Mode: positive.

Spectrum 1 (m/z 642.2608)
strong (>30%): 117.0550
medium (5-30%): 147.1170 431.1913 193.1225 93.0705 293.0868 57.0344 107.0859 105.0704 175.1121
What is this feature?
Ion formula probably C26H44NO17+. (p = 0.61). CE 27.5.
Fragment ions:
  m/z 57.0344 C3H5O+
  m/z 93.0705 C7H9+
  m/z 105.0704 C8H9+
  m/z 107.0859 C8H11+
  m/z 117.0550 C5H9O3+
  m/z 147.1170 C11H15+
  m/z 175.1121 C12H15O+
  m/z 193.1225 C12H17O2+
  m/z 293.0868 C11H17O9+
  m/z 431.1913 C20H31O10+

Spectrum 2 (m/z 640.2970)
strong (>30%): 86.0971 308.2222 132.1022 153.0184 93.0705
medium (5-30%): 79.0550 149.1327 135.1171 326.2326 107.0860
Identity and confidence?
Composition C31H46NO13+; not identified further. Class: Carboxylic acids and derivatives. (p = 0.95). CE 27.5.
Fragment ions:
  m/z 79.0550 C6H7+
  m/z 86.0971 C5H12N+
  m/z 93.0705 C7H9+
  m/z 107.0860 C8H11+
  m/z 132.1022 C6H14NO2+
  m/z 135.1171 C10H15+
  m/z 149.1327 C11H17+
  m/z 153.0184 C7H5O4+
  m/z 308.2222 C18H30NO3+
  m/z 326.2326 C18H32NO4+

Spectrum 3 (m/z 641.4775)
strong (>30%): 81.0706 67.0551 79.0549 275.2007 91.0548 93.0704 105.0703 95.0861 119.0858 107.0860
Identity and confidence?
Composition C40H65O6+; not identified further. (p = 0.98). CE 27.5.
Fragment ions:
  m/z 67.0551 C5H7+
  m/z 79.0549 C6H7+
  m/z 81.0706 C6H9+
  m/z 91.0548 C7H7+
  m/z 93.0704 C7H9+
  m/z 95.0861 C7H11+
  m/z 105.0703 C8H9+
  m/z 107.0860 C8H11+
  m/z 119.0858 C9H11+
  m/z 275.2007 C18H27O2+

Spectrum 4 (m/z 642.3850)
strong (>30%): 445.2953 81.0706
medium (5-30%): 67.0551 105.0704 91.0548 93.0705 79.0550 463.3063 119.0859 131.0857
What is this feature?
C33H56NO11+; most likely C33H52O11 as [M+NH4]+. No structure assigned. (p = 0.93). CE 27.5.
Fragment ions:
  m/z 67.0551 C5H7+
  m/z 79.0550 C6H7+
  m/z 81.0706 C6H9+
  m/z 91.0548 C7H7+
  m/z 93.0705 C7H9+
  m/z 105.0704 C8H9+
  m/z 119.0859 C9H11+
  m/z 131.0857 C10H11+
  m/z 445.2953 C27H41O5+
  m/z 463.3063 C27H43O6+

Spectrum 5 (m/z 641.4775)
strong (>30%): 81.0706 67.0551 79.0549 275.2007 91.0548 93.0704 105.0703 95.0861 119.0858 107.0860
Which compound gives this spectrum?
Composition C40H65O6+; not identified further. (p = 0.98). CE 27.5.
Fragment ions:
  m/z 67.0551 C5H7+
  m/z 79.0549 C6H7+
  m/z 81.0706 C6H9+
  m/z 91.0548 C7H7+
  m/z 93.0704 C7H9+
  m/z 95.0861 C7H11+
  m/z 105.0703 C8H9+
  m/z 107.0860 C8H11+
  m/z 119.0858 C9H11+
  m/z 275.2007 C18H27O2+

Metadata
Organism listed for the study: Calliandra haematocephala
MS platform: Q Exactive
Dataset: Reference metabolome of Calliandra haematocephala, several tissues, redundant spectra removed
